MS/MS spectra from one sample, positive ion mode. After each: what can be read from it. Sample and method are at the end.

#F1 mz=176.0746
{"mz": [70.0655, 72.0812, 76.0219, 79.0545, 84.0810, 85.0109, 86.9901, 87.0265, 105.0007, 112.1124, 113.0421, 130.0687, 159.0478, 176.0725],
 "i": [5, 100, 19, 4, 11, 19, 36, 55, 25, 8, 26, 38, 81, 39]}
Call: C7H14NO2S+; most likely C7H13NO2S as [M+H]+. No structure assigned. Class: Carboxylic acids and derivatives. Estimated probability 0.98. Retention 433 s.
Chance of each structure for C7H13NO2S [M+H]+: 2-propyl-1,3-thiazolidine-4-carboxylic acid, CCCC1NC(C(=O)O)CS1: 42% | 2-propan-2-yl-1,3-thiazolidine-4-carboxylic acid, CC(C)C1NC(C(=O)O)CS1: 15% | other: 43%
Fragment ions: 176.0725 C7H14NO2S+ (precursor) | 159.0478 C7H11O2S+ (loss of NH3) | 130.0687 C6H12NS+ (loss of CH2O2) | 113.0421 C6H9S+ (loss of CH5NO2) | 112.1124 C7H14N+ (loss of O2S) | 105.0007 C3H5O2S+ (loss of C4H9N) | 87.0265 C4H7S+ (loss of C3H7NO2) | 86.9901 C3H3OS+ (loss of C4H11NO) | 85.0109 C4H5S+ (loss of C3H9NO2) | 84.0810 C5H10N+ (loss of C2H4O2S) | 76.0219 C2H6NS+ | 72.0812 C4H10N+ | 70.0655 C4H8N+

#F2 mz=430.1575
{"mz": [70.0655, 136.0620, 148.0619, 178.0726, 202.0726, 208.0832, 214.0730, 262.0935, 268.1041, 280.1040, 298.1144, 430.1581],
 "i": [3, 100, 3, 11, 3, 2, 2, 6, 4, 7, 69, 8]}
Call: C16H24N5O9+; most likely C16H23N5O9 as [M+H]+. No structure assigned. Estimated probability 0.99. Retention 437 s.
Chance of each structure for C16H23N5O9 [M+H]+: OCC1OC(Nc2ncnc3c2ncn3C2OC(CO)C(O)C2O)C(O)C(O)C1O (in silico): 10% | N=C1N=CN=C2N(C3OC(CO)C(O)C3O)C=NC12C1OC(CO)C(O)C(O)C1O: 7% | O=C(CNc1ncnc2c1ncn2C1OC(CO)C(O)C1O)C(O)C(O)C(O)CO (in silico): 3% | other: 80%
Fragment ions: 430.1581 C16H24N5O9+ (precursor) | 178.0726 C7H8N5O+ | 136.0620 C5H6N5+

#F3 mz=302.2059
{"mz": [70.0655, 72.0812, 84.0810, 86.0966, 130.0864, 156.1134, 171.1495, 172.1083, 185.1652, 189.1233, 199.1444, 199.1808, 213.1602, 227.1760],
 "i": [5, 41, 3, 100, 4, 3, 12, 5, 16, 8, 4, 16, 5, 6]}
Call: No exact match. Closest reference: H-Leu-Ile-OH, CCC(C)C(NC(=O)C(N)CC(C)C)C(=O)O ([M+H]+ 245.1860), shifted by +57.0215 (+C2H3NO). (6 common, 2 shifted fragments) That gives C14H27N3O4 ([M+H]+). Treat the relationship as a lead only. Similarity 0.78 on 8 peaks. Retention 451 s.
Fragment ions: 199.1808 C11H23N2O+ | 189.1233 C8H17N2O3+ | 185.1652 C10H21N2O+ | 86.0966 C5H12N+ | 84.0810 C5H10N+ | 72.0812 C4H10N+ | 70.0655 C4H8N+

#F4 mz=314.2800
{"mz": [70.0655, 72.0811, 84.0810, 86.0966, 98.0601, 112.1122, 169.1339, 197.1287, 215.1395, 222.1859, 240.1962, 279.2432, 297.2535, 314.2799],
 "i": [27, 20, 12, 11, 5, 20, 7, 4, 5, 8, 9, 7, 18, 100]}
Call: C17H36N3O2+; most likely C17H35N3O2 as [M+H]+. No structure assigned. Estimated probability 0.78. Retention 453 s.
Fragment ions: 314.2799 C17H36N3O2+ (precursor) | 297.2535 C17H33N2O2+ (loss of NH3) | 279.2432 C17H31N2O+ (loss of H2O + NH3) | 240.1962 C14H26NO2+ (loss of C3H10N2) | 222.1859 C14H24NO+ (loss of C3H12N2O) | 169.1339 C9H17N2O+ | 112.1122 C7H14N+ | 98.0601 C5H8NO+ | 86.0966 C5H12N+ | 84.0810 C5H10N+ | 72.0811 C4H10N+ | 70.0655 C4H8N+

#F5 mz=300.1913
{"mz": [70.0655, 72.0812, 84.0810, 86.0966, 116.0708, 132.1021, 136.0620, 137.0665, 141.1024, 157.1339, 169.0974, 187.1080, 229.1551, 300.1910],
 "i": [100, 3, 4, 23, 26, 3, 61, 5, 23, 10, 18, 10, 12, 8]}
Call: C14H26N3O4+; most likely C14H25N3O4 as [M+H]+. No structure assigned. Class: Carboxylic acids and derivatives. Estimated probability 0.95. Retention 455 s.
Chance of each structure for C14H25N3O4 [M+H]+: Ala-Ile-Pro, CCC(C)C(NC(=O)C(C)N)C(=O)N1CCCC1C(=O)O: 17% | Ile-Ala-Pro, CCC(C)C(N)C(=O)NC(C)C(=O)N1CCCC1C(=O)O: 7% | Leu-Ala-Pro, CC(C)CC(N)C(=O)NC(C)C(=O)N1CCCC1C(=O)O: 6% | other: 70%
Fragment ions: 300.1910 C14H26N3O4+ (precursor) | 229.1551 C11H21N2O3+ (loss of C3H5NO) | 187.1080 C8H15N2O3+ | 169.0974 C8H13N2O2+ | 157.1339 C8H17N2O+ | 141.1024 C7H13N2O+ | 116.0708 C5H10NO2+ | 86.0966 C5H12N+ | 70.0655 C4H8N+

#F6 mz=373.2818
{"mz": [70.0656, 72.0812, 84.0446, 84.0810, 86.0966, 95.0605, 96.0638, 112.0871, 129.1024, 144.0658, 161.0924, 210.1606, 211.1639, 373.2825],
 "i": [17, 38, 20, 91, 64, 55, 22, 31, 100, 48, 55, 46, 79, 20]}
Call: C18H37N4O4+; most likely C18H36N4O4 as [M+H]+. No structure assigned. Estimated probability 0.98. Retention 457 s.
Fragment ions: 373.2825 C18H37N4O4+ (precursor) | 210.1606 C11H20N3O+ | 161.0924 C6H13N2O3+ | 144.0658 C6H10NO3+ | 129.1024 C6H13N2O+ | 112.0871 C5H10N3+ | 95.0605 C5H7N2+ | 86.0966 C5H12N+ | 84.0810 C5H10N+ | 84.0446 C4H6NO+ | 72.0812 C4H10N+ | 70.0656 C4H8N+

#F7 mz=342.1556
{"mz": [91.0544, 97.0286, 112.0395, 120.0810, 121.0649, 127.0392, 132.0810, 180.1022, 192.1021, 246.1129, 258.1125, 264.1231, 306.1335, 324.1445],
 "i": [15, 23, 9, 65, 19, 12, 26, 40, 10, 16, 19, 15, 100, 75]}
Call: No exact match. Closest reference: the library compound, O=CC(NC(Cc1ccccc1)C(=O)O)C(O)C(O)C(O)CO ([M+H]+ 328.1391), shifted by +14.0157 (+CH2). (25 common, 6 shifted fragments) Ion C16H24NO7+, neutral C16H23NO7. The link is tentative. Retention 457 s.
Fragment ions: 324.1445 C16H22NO6+ (loss of H2O) | 306.1335 C16H20NO5+ (loss of 2 H2O) | 264.1231 C14H18NO4+ (loss of C2H6O3) | 258.1125 C15H16NO3+ (loss of CH8O4) | 246.1129 C14H16NO3+ (loss of C2H8O4) | 192.1021 C11H14NO2+ | 180.1022 C10H14NO2+ | 132.0810 C9H10N+ | 127.0392 C6H7O3+ | 121.0649 C8H9O+ | 120.0810 C8H10N+ | 97.0286 C5H5O2+ | 91.0544 C7H7+

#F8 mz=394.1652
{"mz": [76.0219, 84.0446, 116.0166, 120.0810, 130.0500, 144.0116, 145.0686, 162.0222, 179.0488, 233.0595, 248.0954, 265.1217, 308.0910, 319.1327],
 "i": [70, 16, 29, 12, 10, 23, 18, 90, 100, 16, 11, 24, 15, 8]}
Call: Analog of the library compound (CCCCCCCCCC(=O)NC(CCC(=O)NC(CS)C(=O)NCC(=O)O)C(=O)O); mass difference -68.0626, -C5H8. (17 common, 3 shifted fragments) Ion C15H28N3O7S+, neutral C15H27N3O7S. The link is tentative. Retention 457 s.
Fragment ions: 319.1327 C13H23N2O5S+ (loss of C2H5NO2) | 308.0910 C10H18N3O6S+ (loss of C5H10O) | 265.1217 C10H21N2O4S+ | 233.0595 C8H13N2O4S+ | 162.0222 C5H8NO3S+ | 145.0686 C7H13OS+ | 144.0116 C5H6NO2S+ | 130.0500 C5H8NO3+ | 116.0166 C4H6NOS+ | 84.0446 C4H6NO+ | 76.0219 C2H6NS+

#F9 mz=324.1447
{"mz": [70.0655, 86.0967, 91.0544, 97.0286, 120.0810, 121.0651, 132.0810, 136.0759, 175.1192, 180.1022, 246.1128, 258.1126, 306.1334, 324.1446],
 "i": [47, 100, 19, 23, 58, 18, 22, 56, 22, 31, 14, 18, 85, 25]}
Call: Ion formula C16H22NO6+; adduct and structure open. Estimated probability 1.00. Co-elutes with F7, which gives this ion as a fragment: possibly formed in the source. Retention 458 s.
Fragment ions: 324.1446 C16H22NO6+ (precursor) | 306.1334 C16H20NO5+ (loss of H2O) | 258.1126 C15H16NO3+ (loss of CH6O3) | 246.1128 C14H16NO3+ (loss of C2H6O3) | 180.1022 C10H14NO2+ | 136.0759 C8H10NO+ | 132.0810 C9H10N+ | 121.0651 C8H9O+ | 120.0810 C8H10N+ | 97.0286 C5H5O2+ | 91.0544 C7H7+ | 86.0967 C5H12N+ | 70.0655 C4H8N+

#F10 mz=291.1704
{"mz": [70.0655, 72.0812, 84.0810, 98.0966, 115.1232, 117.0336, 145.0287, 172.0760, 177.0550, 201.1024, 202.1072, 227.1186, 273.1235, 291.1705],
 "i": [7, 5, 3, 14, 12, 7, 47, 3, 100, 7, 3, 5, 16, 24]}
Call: C16H23N2O3+; most likely C16H22N2O3 as [M+H]+. No structure assigned. Estimated probability 0.79. Retention 460 s.
Chance of each structure for C16H22N2O3 [M+H]+: COc1cc(C=CC(=O)NC2CCN(C)CC2)ccc1O (in silico): 16% | other: 84%
Fragment ions: 291.1705 C16H23N2O3+ (precursor) | 227.1186 C14H15N2O+ (loss of C2H8O2) | 201.1024 C12H13N2O+ (loss of C4H10O2) | 177.0550 C10H9O3+ | 145.0287 C9H5O2+ | 117.0336 C8H5O+ | 115.1232 C6H15N2+ | 98.0966 C6H12N+ | 72.0812 C4H10N+ | 70.0655 C4H8N+

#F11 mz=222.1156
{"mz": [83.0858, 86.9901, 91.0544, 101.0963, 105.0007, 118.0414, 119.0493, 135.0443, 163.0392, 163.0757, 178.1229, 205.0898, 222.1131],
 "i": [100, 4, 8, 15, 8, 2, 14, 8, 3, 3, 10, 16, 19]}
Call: Ion formula C9H20NO3S+; adduct and structure open. Class: Carboxylic acids and derivatives. Estimated probability 0.98. Retention 462 s.
Fragment ions: 205.0898 C9H17O3S+ (loss of NH3) | 119.0493 C8H7O+ | 105.0007 C3H5O2S+ | 101.0963 C6H13O+ | 91.0544 C7H7+ | 86.9901 C3H3OS+ | 83.0858 C6H11+

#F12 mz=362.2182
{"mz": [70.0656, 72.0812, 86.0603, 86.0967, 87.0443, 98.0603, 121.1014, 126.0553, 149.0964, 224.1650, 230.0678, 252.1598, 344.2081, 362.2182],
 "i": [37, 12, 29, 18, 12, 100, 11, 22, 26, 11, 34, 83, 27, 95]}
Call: Formula only (level 4): C17H31NO7, [M+H]+. Retention 465 s.
Fragment ions: 362.2182 C17H32NO7+ (precursor) | 344.2081 C17H30NO6+ (loss of H2O) | 252.1598 C14H22NO3+ | 224.1650 C13H22NO2+ | 149.0964 C10H13O+ | 126.0553 C6H8NO2+ | 121.1014 C9H13+ | 98.0603 C5H8NO+ | 87.0443 C4H7O2+ | 86.0967 C5H12N+ | 86.0603 C4H8NO+ | 72.0812 C4H10N+ | 70.0656 C4H8N+

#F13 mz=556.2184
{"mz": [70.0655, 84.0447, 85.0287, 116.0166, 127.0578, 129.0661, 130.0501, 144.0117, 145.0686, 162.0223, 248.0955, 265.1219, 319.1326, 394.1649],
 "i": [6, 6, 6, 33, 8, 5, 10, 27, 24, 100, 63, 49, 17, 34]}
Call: C21H38N3O12S+; most likely C21H37N3O12S as [M+H]+. No structure assigned. Class: Carboxylic acids and derivatives. Estimated probability 0.99. Retention 468 s.
Fragment ions: 394.1649 C15H28N3O7S+ | 319.1326 C13H23N2O5S+ | 248.0955 C10H18NO4S+ | 162.0223 C5H8NO3S+ | 145.0686 C7H13OS+ | 144.0117 C5H6NO2S+ | 130.0501 C5H8NO3+ | 129.0661 C5H9N2O2+ | 127.0578 C7H11S+ | 116.0166 C4H6NOS+ | 85.0287 C4H5O2+ | 84.0447 C4H6NO+ | 70.0655 C4H8N+

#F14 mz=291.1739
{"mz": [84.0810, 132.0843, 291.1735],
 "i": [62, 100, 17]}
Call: C13H27N2O3S+; most likely C13H26N2O3S as [M+H]+. No structure assigned. Class: Carboxylic acids and derivatives. Estimated probability 1.00. Retention 469 s.
Fragment ions: 291.1735 C13H27N2O3S+ (precursor) | 132.0843 C6H14NS+ | 84.0810 C5H10N+

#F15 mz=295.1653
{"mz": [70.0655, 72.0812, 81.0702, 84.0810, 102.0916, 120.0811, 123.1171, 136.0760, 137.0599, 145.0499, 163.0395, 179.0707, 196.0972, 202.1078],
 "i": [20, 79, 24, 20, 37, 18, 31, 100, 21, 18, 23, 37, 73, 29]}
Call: C15H23N2O4+; most likely C15H22N2O4 as [M+H]+. No structure assigned. Class: Carboxylic acids and derivatives. Estimated probability 0.94. Retention 470 s.
Chance of each structure for C15H22N2O4 [M+H]+: COC(=O)C(Cc1ccc(O)cc1)NC(=O)C(N)C(C)C: 53% | other: 47%
Fragment ions: 202.1078 C9H16NO4+ (loss of C6H7N) | 196.0972 C10H14NO3+ (loss of C5H9NO) | 179.0707 C10H11O3+ | 163.0395 C9H7O3+ | 145.0499 C6H9O4+ | 137.0599 C8H9O2+ | 136.0760 C8H10NO+ | 123.1171 C9H15+ | 120.0811 C8H10N+ | 102.0916 C5H12NO+ | 84.0810 C5H10N+ | 81.0702 C6H9+ | 72.0812 C4H10N+ | 70.0655 C4H8N+

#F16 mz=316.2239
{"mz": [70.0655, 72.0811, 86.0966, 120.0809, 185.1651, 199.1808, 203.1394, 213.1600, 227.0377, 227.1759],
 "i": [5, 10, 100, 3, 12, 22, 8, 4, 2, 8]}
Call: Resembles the [M+H]+ spectrum of H-Leu-Ile-OH (CCC(C)C(NC(=O)C(N)CC(C)C)C(=O)O, m/z 245.1860); the precursor differs by +C3H5NO. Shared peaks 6, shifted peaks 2. That gives C15H29N3O4 ([M+H]+). Probably an alanine-size residue added; the site is not known. The formula is firmer than the structure. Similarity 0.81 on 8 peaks. Retention 471 s.
Fragment ions: 203.1394 C9H19N2O3+ | 199.1808 C11H23N2O+ | 185.1651 C10H21N2O+ | 120.0809 C8H10N+ | 86.0966 C5H12N+ | 72.0811 C4H10N+ | 70.0655 C4H8N+

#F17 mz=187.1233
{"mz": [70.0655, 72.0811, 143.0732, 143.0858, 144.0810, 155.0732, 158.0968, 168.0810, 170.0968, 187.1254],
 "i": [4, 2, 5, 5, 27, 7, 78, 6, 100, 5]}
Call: C12H15N2+; most likely C12H14N2 as [M+H]+. No structure assigned. Estimated probability 1.00. Retention 479 s.
Chance of each structure for C12H14N2 [M+H]+: Tetrahydroharman, CC1NCCc2c1[nH]c1ccccc21: 30% | 1-methyl-2,3,4,5-tetrahydro-1H-pyrido[4,3-b]indole, CC1NCCc2[nH]c3ccccc3c21: 6% | CC1NCCc2c[nH]c3cccc1c23: 3% | other: 61%
Fragment ions: 187.1254 C12H15N2+ (precursor) | 170.0968 C12H12N+ (loss of NH3) | 158.0968 C11H12N+ (loss of CH3N) | 144.0810 C10H10N+ (loss of C2H5N) | 143.0858 C11H11+ (loss of CH4N2) | 70.0655 C4H8N+

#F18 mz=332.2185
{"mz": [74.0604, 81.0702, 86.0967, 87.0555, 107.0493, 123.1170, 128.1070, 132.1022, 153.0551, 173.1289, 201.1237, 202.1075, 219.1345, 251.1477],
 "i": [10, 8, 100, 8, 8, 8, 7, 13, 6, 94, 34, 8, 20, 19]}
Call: C15H30N3O5+; most likely C15H29N3O5 as [M+H]+. No structure assigned. Estimated probability 0.93. Retention 483 s.
Chance of each structure for C15H29N3O5 [M+H]+: Ile-Ser-Ile, CCC(C)C(N)C(=O)NC(CO)C(=O)NC(C(=O)O)C(C)CC: 11% | Leu-Ser-Leu, CC(C)CC(N)C(=O)NC(CO)C(=O)NC(CC(C)C)C(=O)O: 6% | Ile-Ser-Leu, CCC(C)C(N)C(=O)NC(CO)C(=O)NC(CC(C)C)C(=O)O: 4% | Leu-Ser-Ile, CCC(C)C(NC(=O)C(CO)NC(=O)C(N)CC(C)C)C(=O)O: 4% | other: 75%
Fragment ions: 219.1345 C9H19N2O4+ | 202.1075 C9H16NO4+ | 201.1237 C9H17N2O3+ | 173.1289 C8H17N2O2+ | 153.0551 C8H9O3+ | 132.1022 C6H14NO2+ | 128.1070 C7H14NO+ | 123.1170 C9H15+ | 107.0493 C7H7O+ | 87.0555 C3H7N2O+ | 86.0967 C5H12N+ | 81.0702 C6H9+ | 74.0604 C3H8NO+

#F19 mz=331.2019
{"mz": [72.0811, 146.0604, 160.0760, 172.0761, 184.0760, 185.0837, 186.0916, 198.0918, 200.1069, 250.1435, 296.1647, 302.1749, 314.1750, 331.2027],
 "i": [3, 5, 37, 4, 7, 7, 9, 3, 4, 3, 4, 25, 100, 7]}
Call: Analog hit: Piperine | O=C(C=CC=Cc1ccc2c(c1)OCO2)N1CCCCC1 | [M+NH4]+ | delta +28.0313 | +C2H4. (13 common, 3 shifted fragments) Formula C19H23NO3, [M+NH4]+. The formula is firmer than the structure. Retention 491 s.
Fragment ions: 331.2027 C19H27N2O3+ (precursor) | 314.1750 C19H24NO3+ (loss of NH3) | 302.1749 C18H24NO3+ (loss of CH3N) | 296.1647 C19H22NO2+ (loss of H2O + NH3) | 200.1069 C13H14NO+ | 198.0918 C13H12NO+ | 186.0916 C12H12NO+ | 184.0760 C12H10NO+ | 172.0761 C11H10NO+ | 160.0760 C10H10NO+ | 146.0604 C9H8NO+

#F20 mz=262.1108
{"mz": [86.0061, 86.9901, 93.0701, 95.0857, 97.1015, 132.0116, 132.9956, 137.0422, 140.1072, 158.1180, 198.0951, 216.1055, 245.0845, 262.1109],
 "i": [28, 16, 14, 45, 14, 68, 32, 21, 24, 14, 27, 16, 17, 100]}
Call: Ion formula C11H20NO4S+; adduct and structure open. Class: Carboxylic acids and derivatives. Estimated probability 0.99. Retention 493 s.
Fragment ions: 262.1109 C11H20NO4S+ (precursor) | 245.0845 C11H17O4S+ (loss of NH3) | 216.1055 C10H18NO2S+ (loss of CH2O2) | 198.0951 C10H16NOS+ (loss of CH2O2 + H2O) | 158.1180 C8H16NO2+ | 140.1072 C8H14NO+ | 137.0422 C8H9S+ | 132.9956 C4H5O3S+ | 132.0116 C4H6NO2S+ | 97.1015 C7H13+ | 95.0857 C7H11+ | 93.0701 C7H9+ | 86.9901 C3H3OS+ | 86.0061 C3H4NS+

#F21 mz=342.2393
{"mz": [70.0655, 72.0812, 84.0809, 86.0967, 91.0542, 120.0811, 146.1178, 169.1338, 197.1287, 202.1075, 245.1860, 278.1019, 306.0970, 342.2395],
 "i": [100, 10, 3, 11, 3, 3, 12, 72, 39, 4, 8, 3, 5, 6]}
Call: C17H32N3O4+; most likely C17H31N3O4 as [M+H]+. No structure assigned. Estimated probability 0.99. Retention 497 s.
Chance of each structure for C17H31N3O4 [M+H]+: COC(=O)C(CC(C)C)NC(=O)C(NC(=O)C1CCCN1)C(C)C (in silico): 13% | CCC(C)C(NC(=O)C(NC(=O)C1CCCN1)C(C)C)C(=O)OC (in silico): 11% | other: 76%
Fragment ions: 342.2395 C17H32N3O4+ (precursor) | 245.1860 C12H25N2O3+ (loss of C5H7NO) | 197.1287 C10H17N2O2+ | 169.1338 C9H17N2O+ | 146.1178 C7H16NO2+ | 86.0967 C5H12N+ | 72.0812 C4H10N+ | 70.0655 C4H8N+

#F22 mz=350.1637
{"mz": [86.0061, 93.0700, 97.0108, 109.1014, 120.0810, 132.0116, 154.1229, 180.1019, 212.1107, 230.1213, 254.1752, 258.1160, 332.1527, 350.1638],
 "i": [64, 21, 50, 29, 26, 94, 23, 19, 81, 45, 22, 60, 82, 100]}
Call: C15H28NO6S+; most likely C15H27NO6S as [M+H]+. No structure assigned. Estimated probability 0.90. Retention 497 s.
Chance of each structure for C15H27NO6S [M+H]+: O=C(CCCCCCCC1NC(C(=O)O)CS1)OCC(O)CO (in silico): 21% | other: 79%
Fragment ions: 350.1638 C15H28NO6S+ (precursor) | 332.1527 C15H26NO5S+ (loss of H2O) | 258.1160 C12H20NO3S+ (loss of C3H8O3) | 254.1752 C14H24NO3+ (loss of CH4O3S) | 230.1213 C11H20NO2S+ | 212.1107 C11H18NOS+ | 180.1019 C10H14NO2+ | 154.1229 C9H16NO+ | 132.0116 C4H6NO2S+ | 120.0810 C8H10N+ | 109.1014 C8H13+ | 97.0108 C5H5S+ | 93.0700 C7H9+ | 86.0061 C3H4NS+

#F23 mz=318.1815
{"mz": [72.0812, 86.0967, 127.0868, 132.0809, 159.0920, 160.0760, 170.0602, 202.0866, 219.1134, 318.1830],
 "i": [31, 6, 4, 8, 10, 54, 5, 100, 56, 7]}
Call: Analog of Val-trp (CC(C)C(N)C(=O)NC(Cc1c[nH]c2ccccc12)C(=O)O); mass difference +14.0157, +CH2. 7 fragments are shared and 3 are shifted. Likely C17H23N3O3, observed as [M+H]+. Reads as one more CH2 (methylated form or homolog). The scaffold is a hypothesis. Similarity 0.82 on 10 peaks. Retention 499 s.
Fragment ions: 318.1830 C17H24N3O3+ (precursor) | 219.1134 C12H15N2O2+ (loss of C5H9NO) | 202.0866 C12H12NO2+ | 170.0602 C11H8NO+ | 160.0760 C10H10NO+ | 159.0920 C10H11N2+ | 132.0809 C9H10N+ | 127.0868 C6H11N2O+ | 86.0967 C5H12N+ | 72.0812 C4H10N+

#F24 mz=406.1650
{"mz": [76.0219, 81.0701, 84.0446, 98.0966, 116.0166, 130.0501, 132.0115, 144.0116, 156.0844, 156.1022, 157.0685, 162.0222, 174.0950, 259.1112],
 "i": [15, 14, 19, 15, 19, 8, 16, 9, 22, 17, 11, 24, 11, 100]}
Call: C16H28N3O7S+; most likely C16H27N3O7S as [M+H]+. No structure assigned. Class: Carboxylic acids and derivatives. Estimated probability 0.92. Retention 500 s.
Chance of each structure for C16H27N3O7S [M+H]+: CCCC(CC=O)SCC(NC(=O)CCC(N)C(=O)O)C(=O)NCC(=O)O: 30% | other: 70%
Fragment ions: 259.1112 C11H19N2O3S+ | 174.0950 C8H16NOS+ | 162.0222 C5H8NO3S+ | 157.0685 C8H13OS+ | 156.1022 C8H14NO2+ | 156.0844 C8H14NS+ | 144.0116 C5H6NO2S+ | 132.0115 C4H6NO2S+ | 130.0501 C5H8NO3+ | 116.0166 C4H6NOS+ | 98.0966 C6H12N+ | 84.0446 C4H6NO+ | 81.0701 C6H9+ | 76.0219 C2H6NS+

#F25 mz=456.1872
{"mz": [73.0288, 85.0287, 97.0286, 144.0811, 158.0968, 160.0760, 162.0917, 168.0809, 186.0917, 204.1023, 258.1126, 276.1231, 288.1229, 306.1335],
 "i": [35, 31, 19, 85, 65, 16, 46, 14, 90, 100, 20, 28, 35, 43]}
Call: Ion formula C21H30NO10+; adduct and structure open. Estimated probability 1.00. Retention 506 s.
Fragment ions: 306.1335 C16H20NO5+ | 288.1229 C16H18NO4+ | 276.1231 C15H18NO4+ | 258.1126 C15H16NO3+ | 204.1023 C12H14NO2+ | 186.0917 C12H12NO+ | 168.0809 C12H10N+ | 162.0917 C10H12NO+ | 160.0760 C10H10NO+ | 158.0968 C11H12N+ | 144.0811 C10H10N+ | 97.0286 C5H5O2+ | 85.0287 C4H5O2+ | 73.0288 C3H5O2+

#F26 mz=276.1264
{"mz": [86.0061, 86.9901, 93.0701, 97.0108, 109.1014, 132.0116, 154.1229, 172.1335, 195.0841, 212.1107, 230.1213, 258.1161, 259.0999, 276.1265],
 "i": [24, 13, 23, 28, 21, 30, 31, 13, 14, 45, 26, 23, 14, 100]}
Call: Ion formula C12H22NO4S+; adduct and structure open. Class: Carboxylic acids and derivatives. Estimated probability 1.00. Retention 508 s.
Fragment ions: 276.1265 C12H22NO4S+ (precursor) | 259.0999 C12H19O4S+ (loss of NH3) | 258.1161 C12H20NO3S+ (loss of H2O) | 230.1213 C11H20NO2S+ (loss of CH2O2) | 212.1107 C11H18NOS+ (loss of CH2O2 + H2O) | 195.0841 C11H15OS+ (loss of CH7NO3) | 172.1335 C9H18NO2+ | 154.1229 C9H16NO+ | 132.0116 C4H6NO2S+ | 109.1014 C8H13+ | 97.0108 C5H5S+ | 93.0701 C7H9+ | 86.9901 C3H3OS+ | 86.0061 C3H4NS+

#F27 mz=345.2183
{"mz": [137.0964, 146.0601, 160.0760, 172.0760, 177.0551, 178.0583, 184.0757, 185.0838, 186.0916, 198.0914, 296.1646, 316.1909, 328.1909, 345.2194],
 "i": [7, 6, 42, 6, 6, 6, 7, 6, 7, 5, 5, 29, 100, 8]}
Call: Level 3: related to the [M+NH4]+ ion of Piperine, O=C(C=CC=Cc1ccc2c(c1)OCO2)N1CCCCC1, with +C3H6 (+42.0470 Da). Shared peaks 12, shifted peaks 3. So [M+NH4]+ of C20H25NO3. The formula is firmer than the structure. Retention 512 s.
Fragment ions: 345.2194 C20H29N2O3+ (precursor) | 328.1909 C20H26NO3+ (loss of NH3) | 316.1909 C19H26NO3+ (loss of CH3N) | 198.0914 C13H12NO+ | 186.0916 C12H12NO+ | 184.0757 C12H10NO+ | 172.0760 C11H10NO+ | 160.0760 C10H10NO+ | 146.0601 C9H8NO+

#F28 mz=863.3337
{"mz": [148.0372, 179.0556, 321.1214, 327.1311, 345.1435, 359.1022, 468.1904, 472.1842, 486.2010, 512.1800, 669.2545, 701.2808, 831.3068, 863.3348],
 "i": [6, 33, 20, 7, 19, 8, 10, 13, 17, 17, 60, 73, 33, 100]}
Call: C41H52N4NaO15+; most likely C41H52N4O15 as [M+Na]+. No structure assigned. Class: Tetrapyrroles and derivatives. Estimated probability 0.92. Retention 517 s.
Chance of each structure for C41H52N4O15 [M+Na]+: COC(=O)C1C(=O)c2c([nH]c(Cc3[nH]c(C=O)c(C)c3CCOC3OC(CO)C(O)C(O)C3O)c2C)C1c1[nH]c(CC2NC(=O)C(C(O)CO)=C2C)c(C)c1CCC(=O)O: 20% | COC(=O)C1C(=O)c2c([nH]c(Cc3[nH]c(C=O)c(C)c3CCO)c2C)C1c1[nH]c(CC2NC(=O)C(C(O)CO)=C2C)c(C)c1CCC(=O)OC1OC(CO)C(O)C(O)C1O (in silico): 6% | other: 74%
Fragment ions: 863.3348 C41H52N4NaO15+ (precursor) | 831.3068 C40H48N4NaO14+ (loss of CH4O) | 701.2808 C35H42N4NaO10+ | 179.0556 C6H11O6+ | 148.0372 C6H7NNaO2+

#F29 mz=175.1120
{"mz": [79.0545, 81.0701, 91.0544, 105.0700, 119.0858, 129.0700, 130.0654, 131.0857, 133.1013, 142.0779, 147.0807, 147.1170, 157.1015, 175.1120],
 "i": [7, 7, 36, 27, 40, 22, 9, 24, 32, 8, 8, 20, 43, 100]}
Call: Ion formula C12H15O+; adduct and structure open. Estimated probability 1.00. Retention 521 s.
Fragment ions: 175.1120 C12H15O+ (precursor) | 157.1015 C12H13+ (loss of H2O) | 147.1170 C11H15+ (loss of CO) | 147.0807 C10H11O+ (loss of C2H4) | 142.0779 C11H10+• | 133.1013 C10H13+ (loss of C2H2O) | 131.0857 C10H11+ (loss of C2H4O) | 129.0700 C10H9+ (loss of C2H6O) | 119.0858 C9H11+ (loss of C3H4O) | 105.0700 C8H9+ (loss of C4H6O) | 91.0544 C7H7+ (loss of C5H8O) | 81.0701 C6H9+ (loss of C6H6O) | 79.0545 C6H7+ (loss of C6H8O)

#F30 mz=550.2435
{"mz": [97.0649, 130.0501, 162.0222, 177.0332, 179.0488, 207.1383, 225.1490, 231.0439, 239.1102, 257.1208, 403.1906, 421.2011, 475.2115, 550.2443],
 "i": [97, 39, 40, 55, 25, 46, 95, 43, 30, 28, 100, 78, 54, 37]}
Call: C23H40N3O10S+; most likely C23H39N3O10S as [M+H]+. No structure assigned. Class: Carboxylic acids and derivatives. Estimated probability 0.93. Retention 521 s.
Fragment ions: 550.2443 C23H40N3O10S+ (precursor) | 475.2115 C21H35N2O8S+ (loss of C2H5NO2) | 421.2011 C18H33N2O7S+ | 403.1906 C18H31N2O6S+ | 257.1208 C13H21O3S+ | 239.1102 C13H19O2S+ | 225.1490 C13H21O3+ | 207.1383 C13H19O2+ | 162.0222 C5H8NO3S+ | 130.0501 C5H8NO3+ | 97.0649 C6H9O+

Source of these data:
Species named by the depositors: Solanum lycopersicum
Mass spectrometer: Q Exactive
Study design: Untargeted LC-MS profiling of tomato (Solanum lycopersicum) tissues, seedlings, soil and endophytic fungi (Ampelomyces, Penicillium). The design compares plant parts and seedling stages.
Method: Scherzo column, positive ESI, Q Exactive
Extract: methanol-water (1:1)
Title: Tomato Endophyte Positive Mode
Keywords: Tomato, Endophyte
MassIVE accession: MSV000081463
